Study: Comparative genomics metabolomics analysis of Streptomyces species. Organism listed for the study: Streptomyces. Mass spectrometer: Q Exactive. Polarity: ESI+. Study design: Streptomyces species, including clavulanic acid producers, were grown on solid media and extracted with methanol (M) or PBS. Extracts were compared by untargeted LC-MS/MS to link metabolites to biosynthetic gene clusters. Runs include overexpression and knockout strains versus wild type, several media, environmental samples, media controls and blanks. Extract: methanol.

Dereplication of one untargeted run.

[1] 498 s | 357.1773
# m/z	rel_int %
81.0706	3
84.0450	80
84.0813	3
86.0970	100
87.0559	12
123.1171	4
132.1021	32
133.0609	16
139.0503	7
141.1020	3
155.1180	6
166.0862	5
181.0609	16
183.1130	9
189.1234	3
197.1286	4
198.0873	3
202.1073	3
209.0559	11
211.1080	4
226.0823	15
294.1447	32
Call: Ion C15H25N4O6+, likely [M+H]+ of C15H24N4O6; structure open.
Assigned peaks: 84.0450 C4H6NO+ | 86.0970 C5H12N+ | 87.0559 C3H7N2O+ | 132.1021 C6H14NO2+ | 133.0609 C4H9N2O3+ | 139.0503 C6H7N2O2+ | 155.1180 C8H15N2O+ | 166.0862 C9H12NO2+ | 181.0609 C8H9N2O3+ | 183.1130 C9H15N2O2+ | 209.0559 C9H9N2O4+ | 226.0823 C9H12N3O4+ | 294.1447 C14H20N3O4+ loss of CH5NO2

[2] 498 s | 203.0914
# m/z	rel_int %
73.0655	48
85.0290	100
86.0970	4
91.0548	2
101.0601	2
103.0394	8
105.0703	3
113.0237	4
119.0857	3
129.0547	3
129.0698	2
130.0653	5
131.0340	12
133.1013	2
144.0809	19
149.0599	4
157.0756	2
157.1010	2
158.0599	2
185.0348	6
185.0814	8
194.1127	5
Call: Ion formula probably C9H15O5+.
Assigned peaks: 73.0655 C4H9O+ | 85.0290 C4H5O2+ | 103.0394 C4H7O3+ | 131.0340 C5H7O4+ loss of C4H8O | 149.0599 C9H9O2+ loss of 3 H2O | 185.0814 C9H13O4+ loss of H2O

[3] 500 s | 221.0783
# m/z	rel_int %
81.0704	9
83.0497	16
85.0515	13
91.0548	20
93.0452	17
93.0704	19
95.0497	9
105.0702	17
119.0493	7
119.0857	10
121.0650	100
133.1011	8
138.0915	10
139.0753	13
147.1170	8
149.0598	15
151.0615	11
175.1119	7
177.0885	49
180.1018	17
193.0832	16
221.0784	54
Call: Composition C10H14NaO4+; not identified further. This ion alone may not settle the call.
Assigned peaks: 81.0704 C6H9+ | 83.0497 C5H7O+ | 91.0548 C7H7+ | 93.0704 C7H9+ | 95.0497 C6H7O+ | 105.0702 C8H9+ | 119.0493 C8H7O+ | 119.0857 C9H11+ | 121.0650 C8H9O+ | 139.0753 C8H11O2+ loss of C2H3NaO2 | 149.0598 C9H9O2+ loss of CH5NaO2 | 177.0885 C9H14NaO2+ loss of CO2 | 193.0832 C9H14NaO3+ loss of CO | 221.0784 precursor

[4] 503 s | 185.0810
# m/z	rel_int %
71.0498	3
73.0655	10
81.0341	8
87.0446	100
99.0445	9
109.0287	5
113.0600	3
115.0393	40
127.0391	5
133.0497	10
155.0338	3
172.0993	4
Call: Composition C9H13O4+; not identified further.
Assigned peaks: 73.0655 C4H9O+ | 81.0341 C5H5O+ | 87.0446 C4H7O2+ loss of C5H6O2 | 99.0445 C5H7O2+ loss of C4H6O2 | 109.0287 C6H5O2+ loss of C3H8O2 | 115.0393 C5H7O3+ loss of C4H6O | 127.0391 C6H7O3+ loss of C3H6O | 133.0497 C5H9O4+ loss of C4H4
Structure candidates for C9H12O4 [M+H]+, most likely first: 5-but-3-yn-2-yloxy-5-oxopentanoic acid, C#CC(C)OC(=O)CCCC(=O)O 45% | 5-but-2-ynoxy-5-oxopentanoic acid, CC#CCOC(=O)CCCC(=O)O 5% | O=C1CCCC(=O)OCC=CCO1 (in silico) 3% | not listed 47%

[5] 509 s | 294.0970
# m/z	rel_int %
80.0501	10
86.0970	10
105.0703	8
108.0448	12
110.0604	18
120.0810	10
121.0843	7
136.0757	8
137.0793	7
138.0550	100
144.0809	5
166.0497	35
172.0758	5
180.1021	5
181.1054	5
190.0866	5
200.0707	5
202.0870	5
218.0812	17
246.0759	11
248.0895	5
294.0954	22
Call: Ion formula probably C14H16NO6+.
Assigned peaks: 80.0501 C5H6N+ | 105.0703 C8H9+ | 108.0448 C6H6NO+ | 110.0604 C6H8NO+ | 120.0810 C8H10N+ | 136.0757 C8H10NO+ | 138.0550 C7H8NO2+ | 144.0809 C10H10N+ | 166.0497 C8H8NO3+ | 172.0758 C11H10NO+ | 180.1021 C10H14NO2+ | 190.0866 C11H12NO2+ | 200.0707 C12H10NO2+ loss of C2H6O4 | 202.0870 C12H12NO2+ loss of C2H4O4 | 218.0812 C12H12NO3+ loss of C2H4O3 | 246.0759 C13H12NO4+ loss of CH4O2 | 294.0954 precursor

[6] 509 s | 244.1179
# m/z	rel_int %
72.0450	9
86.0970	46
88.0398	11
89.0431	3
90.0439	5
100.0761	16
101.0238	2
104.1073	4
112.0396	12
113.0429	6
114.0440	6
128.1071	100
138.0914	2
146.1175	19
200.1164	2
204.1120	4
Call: Composition C11H18NO5+; not identified further.
Assigned peaks: 72.0450 C3H6NO+ | 86.0970 C5H12N+ | 88.0398 C3H6NO2+ | 100.0761 C5H10NO+ | 104.1073 C5H14NO+ | 112.0396 C5H6NO2+ | 128.1071 C7H14NO+ | 146.1175 C7H16NO2+ loss of C4H2O3

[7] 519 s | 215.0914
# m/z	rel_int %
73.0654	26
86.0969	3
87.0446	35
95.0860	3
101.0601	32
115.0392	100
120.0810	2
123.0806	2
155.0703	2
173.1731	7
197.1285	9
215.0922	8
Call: Composition C10H15O5+; not identified further.
Assigned peaks: 73.0654 C4H9O+ | 87.0446 C4H7O2+ | 101.0601 C5H9O2+ | 115.0392 C5H7O3+ | 215.0922 precursor

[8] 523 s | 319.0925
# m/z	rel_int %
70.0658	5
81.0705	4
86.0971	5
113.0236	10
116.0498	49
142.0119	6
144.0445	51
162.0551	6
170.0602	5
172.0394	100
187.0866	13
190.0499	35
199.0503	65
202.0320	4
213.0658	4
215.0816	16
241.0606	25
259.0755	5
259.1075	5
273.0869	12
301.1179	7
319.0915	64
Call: Composition C15H15N2O6+; not identified further. Class: Carboxylic acids and derivatives.
Assigned peaks: 70.0658 C4H8N+ | 81.0705 C6H9+ | 113.0236 C5H5O3+ | 116.0498 C8H6N+ | 144.0445 C9H6NO+ | 162.0551 C9H8NO2+ | 170.0602 C11H8NO+ | 172.0394 C10H6NO2+ | 187.0866 C11H11N2O+ | 190.0499 C10H8NO3+ | 199.0503 C11H7N2O2+ | 213.0658 C12H9N2O2+ | 215.0816 C12H11N2O2+ | 241.0606 C13H9N2O3+ loss of C2H6O3 | 273.0869 C14H13N2O4+ loss of CH2O2 | 319.0915 precursor

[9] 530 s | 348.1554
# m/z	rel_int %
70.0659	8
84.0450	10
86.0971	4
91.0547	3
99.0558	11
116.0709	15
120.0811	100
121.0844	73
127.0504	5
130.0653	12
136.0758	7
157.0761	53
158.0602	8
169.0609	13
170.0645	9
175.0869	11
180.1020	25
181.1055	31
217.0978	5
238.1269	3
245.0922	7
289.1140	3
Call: Ion formula probably C17H22N3O5+.
Assigned peaks: 70.0659 C4H8N+ | 84.0450 C4H6NO+ | 86.0971 C5H12N+ | 99.0558 C4H7N2O+ | 116.0709 C5H10NO2+ | 120.0811 C8H10N+ | 127.0504 C5H7N2O2+ | 130.0653 C9H8N+ | 136.0758 C8H10NO+ | 157.0761 C10H9N2+ | 158.0602 C10H8NO+ | 169.0609 C7H9N2O3+ | 175.0869 C10H11N2O+ | 180.1020 C10H14NO2+ | 217.0978 C12H13N2O2+ | 245.0922 C13H13N2O3+

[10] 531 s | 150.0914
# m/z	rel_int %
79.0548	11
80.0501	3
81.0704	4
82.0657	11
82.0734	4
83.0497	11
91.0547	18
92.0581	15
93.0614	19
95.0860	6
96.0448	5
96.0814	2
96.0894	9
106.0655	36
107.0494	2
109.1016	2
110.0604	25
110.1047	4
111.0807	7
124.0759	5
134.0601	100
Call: Composition C9H12NO+; not identified further.
Assigned peaks: 79.0548 C6H7+ loss of C3H5NO | 82.0657 C5H8N+ loss of C4H4O | 83.0497 C5H7O+ loss of C4H5N | 91.0547 C7H7+ loss of C2H5NO | 95.0860 C7H11+ loss of C2HNO | 96.0448 C5H6NO+ loss of C4H6 | 106.0655 C7H8N+ loss of C2H4O | 110.0604 C6H8NO+ loss of C3H4 | 111.0807 C7H11O+ loss of C2HN | 124.0759 C7H10NO+ loss of C2H2 | 134.0601 C8H8NO+ loss of CH4

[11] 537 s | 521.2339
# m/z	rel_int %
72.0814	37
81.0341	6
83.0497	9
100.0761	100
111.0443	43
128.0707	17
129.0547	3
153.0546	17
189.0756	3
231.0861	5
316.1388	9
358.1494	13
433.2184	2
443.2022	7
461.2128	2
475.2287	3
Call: Ion C22H37N2O12+, likely [M+H]+ of C22H36N2O12; structure open. Class: Carboxylic acids and derivatives.
Assigned peaks: 72.0814 C4H10N+ | 81.0341 C5H5O+ | 83.0497 C5H7O+ | 100.0761 C5H10NO+ | 111.0443 C6H7O2+ | 128.0707 C6H10NO2+ | 153.0546 C8H9O3+ | 231.0861 C10H15O6+ | 316.1388 C14H22NO7+ | 358.1494 C16H24NO8+ | 443.2022 C20H31N2O9+ loss of C2H6O3

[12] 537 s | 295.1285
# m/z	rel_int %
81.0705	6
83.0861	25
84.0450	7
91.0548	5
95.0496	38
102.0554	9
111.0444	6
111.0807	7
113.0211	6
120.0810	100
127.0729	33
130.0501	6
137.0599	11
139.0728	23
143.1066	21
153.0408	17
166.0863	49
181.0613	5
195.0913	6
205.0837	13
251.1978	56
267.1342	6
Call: Ion C14H19N2O5+, likely [M+H]+ of C14H18N2O5; structure open. Class: Carboxylic acids and derivatives.
Assigned peaks: 81.0705 C6H9+ | 83.0861 C6H11+ | 84.0450 C4H6NO+ | 91.0548 C7H7+ | 95.0496 C6H7O+ | 102.0554 C4H8NO2+ | 111.0444 C6H7O2+ | 111.0807 C7H11O+ | 120.0810 C8H10N+ | 130.0501 C5H8NO3+ | 137.0599 C8H9O2+ | 143.1066 C8H15O2+ | 166.0863 C9H12NO2+ | 181.0613 C8H9N2O3+ | 195.0913 C13H11N2+ | 267.1342 C13H19N2O4+ loss of CO
Structure candidates for C14H18N2O5 [M+H]+, most likely first: Glutamylphenylalanine, NC(CCC(=O)NC(Cc1ccccc1)C(=O)O)C(=O)O 34% | CC(=O)NC(CO)C(=O)NC(Cc1ccccc1)C(=O)O 6% | not listed 60%

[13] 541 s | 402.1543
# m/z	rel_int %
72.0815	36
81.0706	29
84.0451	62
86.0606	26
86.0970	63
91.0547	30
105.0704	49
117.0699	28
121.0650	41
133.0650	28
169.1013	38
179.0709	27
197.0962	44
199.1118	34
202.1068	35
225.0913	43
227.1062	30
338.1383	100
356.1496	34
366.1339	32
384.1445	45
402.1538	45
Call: Ion C21H24NO7+, likely [M+H]+ of C21H23NO7; structure open.
Assigned peaks: 72.0815 C4H10N+ | 81.0706 C6H9+ | 84.0451 C4H6NO+ | 86.0606 C4H8NO+ | 86.0970 C5H12N+ | 91.0547 C7H7+ | 105.0704 C8H9+ | 117.0699 C9H9+ | 121.0650 C8H9O+ | 133.0650 C9H9O+ | 169.1013 C13H13+ | 179.0709 C10H11O3+ | 197.0962 C14H13O+ | 199.1118 C14H15O+ | 225.0913 C15H13O2+ | 227.1062 C15H15O2+ | 338.1383 C20H20NO4+ loss of CH2O2 + H2O | 356.1496 C20H22NO5+ loss of CH2O2 | 366.1339 C21H20NO5+ loss of 2 H2O | 384.1445 C21H22NO6+ loss of H2O | 402.1538 precursor

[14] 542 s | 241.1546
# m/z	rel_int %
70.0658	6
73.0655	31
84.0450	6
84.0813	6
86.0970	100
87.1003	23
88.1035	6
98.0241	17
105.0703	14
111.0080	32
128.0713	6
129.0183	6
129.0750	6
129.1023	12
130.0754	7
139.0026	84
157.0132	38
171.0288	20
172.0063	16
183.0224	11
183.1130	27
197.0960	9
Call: Composition C12H21N2O3+; not identified further. Class: Carboxylic acids and derivatives.
Assigned peaks: 70.0658 C4H8N+ | 73.0655 C4H9O+ | 84.0450 C4H6NO+ | 84.0813 C5H10N+ | 86.0970 C5H12N+ | 98.0241 C4H4NO2+ | 105.0703 C8H9+ | 111.0080 C5H3O3+ | 128.0713 C6H10NO2+ | 129.1023 C6H13N2O+ | 183.1130 C9H15N2O2+ loss of C3H6O

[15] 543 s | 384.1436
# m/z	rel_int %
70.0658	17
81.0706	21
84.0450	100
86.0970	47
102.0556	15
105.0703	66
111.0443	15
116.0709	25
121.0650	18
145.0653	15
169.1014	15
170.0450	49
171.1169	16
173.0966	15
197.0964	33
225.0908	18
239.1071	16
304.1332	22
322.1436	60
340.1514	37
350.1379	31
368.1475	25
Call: Composition C21H22NO6+; not identified further. This ion alone may not settle the call.
Assigned peaks: 70.0658 C4H8N+ | 81.0706 C6H9+ | 84.0450 C4H6NO+ | 86.0970 C5H12N+ | 102.0556 C4H8NO2+ | 105.0703 C8H9+ | 111.0443 C6H7O2+ | 116.0709 C5H10NO2+ | 121.0650 C8H9O+ | 145.0653 C10H9O+ | 169.1014 C13H13+ | 170.0450 C7H8NO4+ | 171.1169 C13H15+ | 173.0966 C12H13O+ | 197.0964 C14H13O+ | 225.0908 C15H13O2+ | 239.1071 C16H15O2+ | 304.1332 C20H18NO2+ loss of CH4O4 | 322.1436 C20H20NO3+ loss of CH2O3

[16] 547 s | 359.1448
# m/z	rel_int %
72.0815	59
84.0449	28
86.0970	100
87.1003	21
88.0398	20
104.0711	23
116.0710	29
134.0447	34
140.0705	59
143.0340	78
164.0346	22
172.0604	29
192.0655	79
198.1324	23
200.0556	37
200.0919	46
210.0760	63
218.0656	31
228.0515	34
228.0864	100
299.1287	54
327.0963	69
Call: Ion formula probably C15H23N2O8+.
Assigned peaks: 72.0815 C4H10N+ | 84.0449 C4H6NO+ | 86.0970 C5H12N+ | 88.0398 C3H6NO2+ | 104.0711 C4H10NO2+ | 116.0710 C5H10NO2+ | 134.0447 C4H8NO4+ | 140.0705 C7H10NO2+ | 143.0340 C6H7O4+ | 164.0346 C8H6NO3+ | 172.0604 C7H10NO4+ | 192.0655 C10H10NO3+ | 200.0556 C8H10NO5+ | 200.0919 C9H14NO4+ | 210.0760 C10H12NO4+ | 218.0656 C8H12NO6+ | 228.0515 C9H10NO6+ | 228.0864 C10H14NO5+ | 327.0963 C14H17NO8+•

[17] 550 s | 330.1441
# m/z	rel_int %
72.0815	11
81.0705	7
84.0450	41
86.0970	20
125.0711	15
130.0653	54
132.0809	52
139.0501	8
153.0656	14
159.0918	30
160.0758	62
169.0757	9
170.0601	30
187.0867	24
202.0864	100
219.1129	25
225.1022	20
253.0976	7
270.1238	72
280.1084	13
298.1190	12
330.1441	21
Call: Ion C17H20N3O4+, likely [M+H]+ of C17H19N3O4; structure open. Class: Carboxylic acids and derivatives.
Assigned peaks: 72.0815 C4H10N+ | 81.0705 C6H9+ | 84.0450 C4H6NO+ | 86.0970 C5H12N+ | 125.0711 C6H9N2O+ | 130.0653 C9H8N+ | 132.0809 C9H10N+ | 139.0501 C6H7N2O2+ | 153.0656 C7H9N2O2+ | 159.0918 C10H11N2+ | 160.0758 C10H10NO+ | 169.0757 C11H9N2+ | 170.0601 C11H8NO+ | 187.0867 C11H11N2O+ | 202.0864 C12H12NO2+ | 219.1129 C12H15N2O2+ | 225.1022 C14H13N2O+ | 253.0976 C15H13N2O2+ loss of C2H7NO2 | 270.1238 C15H16N3O2+ loss of C2H4O2 | 280.1084 C16H14N3O2+ loss of CH6O2 | 298.1190 C16H16N3O3+ loss of CH4O | 330.1441 precursor

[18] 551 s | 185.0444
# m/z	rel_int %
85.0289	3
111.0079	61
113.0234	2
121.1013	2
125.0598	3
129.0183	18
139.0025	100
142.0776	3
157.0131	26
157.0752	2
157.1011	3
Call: Composition C8H9O5+; not identified further.
Assigned peaks: 111.0079 C5H3O3+ loss of C3H6O2 | 129.0183 C5H5O4+ loss of C3H4O | 157.0131 C6H5O5+ loss of C2H4

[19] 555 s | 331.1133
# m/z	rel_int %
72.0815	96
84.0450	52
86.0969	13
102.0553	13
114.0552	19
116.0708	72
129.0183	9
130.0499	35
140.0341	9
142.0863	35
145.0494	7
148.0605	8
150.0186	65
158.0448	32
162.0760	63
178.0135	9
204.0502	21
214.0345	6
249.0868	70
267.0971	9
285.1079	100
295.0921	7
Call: Ion C13H19N2O8+, likely [M+H]+ of C13H18N2O8; structure open. Class: Carboxylic acids and derivatives.
Assigned peaks: 72.0815 C4H10N+ | 84.0450 C4H6NO+ | 86.0969 C5H12N+ | 102.0553 C4H8NO2+ | 114.0552 C5H8NO2+ | 116.0708 C5H10NO2+ | 129.0183 C5H5O4+ | 130.0499 C5H8NO3+ | 140.0341 C6H6NO3+ | 142.0863 C7H12NO2+ | 145.0494 C6H9O4+ | 148.0605 C5H10NO4+ | 150.0186 C7H4NO3+ | 158.0448 C6H8NO4+ | 162.0760 C6H12NO4+ | 204.0502 C7H10NO6+ | 214.0345 C8H8NO6+ | 249.0868 C12H13N2O4+ loss of CH6O4 | 267.0971 C12H15N2O5+ loss of CH2O2 + H2O | 285.1079 C12H17N2O6+ loss of CH2O2 | 295.0921 C13H15N2O6+ loss of 2 H2O

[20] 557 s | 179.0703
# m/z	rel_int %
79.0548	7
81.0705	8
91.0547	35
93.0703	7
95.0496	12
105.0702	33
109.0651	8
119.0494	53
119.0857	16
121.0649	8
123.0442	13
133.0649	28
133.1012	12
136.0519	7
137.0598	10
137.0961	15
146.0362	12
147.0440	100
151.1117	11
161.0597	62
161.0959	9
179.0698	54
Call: Tentative: Coniferyl aldehyde (C10H10O3, [M+H]+), c1(OC)cc(C=CC=O)ccc1O, or a close isomer. Compound class: Benzenoids > Phenols.
Assigned peaks: 79.0548 C6H7+ | 91.0547 C7H7+ loss of C3H4O3 | 95.0496 C6H7O+ loss of C4H4O2 | 105.0702 C8H9+ loss of C2H2O3 | 119.0494 C8H7O+ loss of C2H4O2 | 123.0442 C7H7O2+ loss of C3H4O | 133.0649 C9H9O+ loss of CH2O2 | 137.0598 C8H9O2+ loss of C2H2O | 146.0362 C9H6O2+• | 147.0440 C9H7O2+ loss of CH4O | 161.0597 C10H9O2+ loss of H2O | 179.0698 precursor

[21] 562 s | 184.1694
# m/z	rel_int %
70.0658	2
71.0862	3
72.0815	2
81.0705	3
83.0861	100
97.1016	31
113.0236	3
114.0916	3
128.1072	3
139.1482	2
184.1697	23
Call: Composition C11H22NO+; not identified further.
Assigned peaks: 83.0861 C6H11+ | 97.1016 C7H13+ loss of C4H9NO | 184.1697 precursor

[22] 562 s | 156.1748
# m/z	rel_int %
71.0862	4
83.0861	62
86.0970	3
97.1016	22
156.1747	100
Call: Composition C10H22N+; not identified further.
Assigned peaks: 71.0862 C5H11+ loss of C5H11N | 83.0861 C6H11+ loss of C4H11N | 86.0970 C5H12N+ loss of C5H10 | 97.1016 C7H13+ loss of C3H9N | 156.1747 precursor

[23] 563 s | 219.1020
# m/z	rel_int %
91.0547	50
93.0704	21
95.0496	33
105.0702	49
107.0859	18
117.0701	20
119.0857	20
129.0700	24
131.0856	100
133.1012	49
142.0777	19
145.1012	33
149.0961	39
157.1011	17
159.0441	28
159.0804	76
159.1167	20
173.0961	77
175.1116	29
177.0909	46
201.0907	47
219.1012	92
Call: Composition C13H15O3+; not identified further.
Assigned peaks: 91.0547 C7H7+ | 93.0704 C7H9+ | 95.0496 C6H7O+ | 105.0702 C8H9+ | 107.0859 C8H11+ | 117.0701 C9H9+ | 119.0857 C9H11+ | 129.0700 C10H9+ loss of C3H6O3 | 131.0856 C10H11+ loss of C3H4O3 | 133.1012 C10H13+ loss of C3H2O3 | 142.0777 C11H10+• | 145.1012 C11H13+ loss of C2H2O3 | 149.0961 C10H13O+ loss of C3H2O2 | 157.1011 C12H13+ loss of CH2O3 | 159.0441 C10H7O2+ loss of C3H8O | 159.0804 C11H11O+ loss of C2H4O2 | 173.0961 C12H13O+ loss of CH2O2 | 175.1116 C12H15O+ loss of CO2 | 177.0909 C11H13O2+ loss of C2H2O | 201.0907 C13H13O2+ loss of H2O | 219.1012 precursor

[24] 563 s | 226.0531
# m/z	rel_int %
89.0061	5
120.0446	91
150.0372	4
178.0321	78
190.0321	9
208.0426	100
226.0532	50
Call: Ion C10H12NO3S+, likely [M+H]+ of C10H11NO3S; structure open.
Assigned peaks: 89.0061 C3H5OS+ | 120.0446 C7H6NO+ | 178.0321 C9H8NOS+ loss of CH4O2 | 190.0321 C10H8NOS+ loss of 2 H2O | 208.0426 C10H10NO2S+ loss of H2O | 226.0532 precursor
Structure candidates for C10H11NO3S [M+H]+, most likely first: OCC1N=C(c2ccccc2O)SC1O (in silico) 5% | Oc1ccccc1C1=NC(C(O)O)CS1 (in silico) 4% | OCC1(O)CSC(c2ccccc2O)=N1 (in silico) 3% | not listed 88%

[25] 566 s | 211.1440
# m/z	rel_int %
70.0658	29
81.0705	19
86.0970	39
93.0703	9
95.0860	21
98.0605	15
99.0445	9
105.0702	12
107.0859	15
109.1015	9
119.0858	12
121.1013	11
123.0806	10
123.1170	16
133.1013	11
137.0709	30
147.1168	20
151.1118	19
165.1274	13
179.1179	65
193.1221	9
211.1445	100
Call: Composition C11H19N2O2+; not identified further.
Assigned peaks: 70.0658 C4H8N+ | 81.0705 C6H9+ | 86.0970 C5H12N+ | 93.0703 C7H9+ | 95.0860 C7H11+ | 98.0605 C5H8NO+ | 99.0445 C5H7O2+ | 105.0702 C8H9+ | 107.0859 C8H11+ | 109.1015 C8H13+ | 119.0858 C9H11+ loss of C2H8N2O2 | 121.1013 C9H13+ loss of C2H6N2O2 | 123.0806 C8H11O+ loss of C3H8N2O | 123.1170 C9H15+ loss of C2H4N2O2 | 133.1013 C10H13+ loss of CH6N2O2 | 137.0709 C7H9N2O+ loss of C4H10O | 151.1118 C10H15O+ loss of CH4N2O | 179.1179 C10H15N2O+ loss of CH4O | 211.1445 precursor
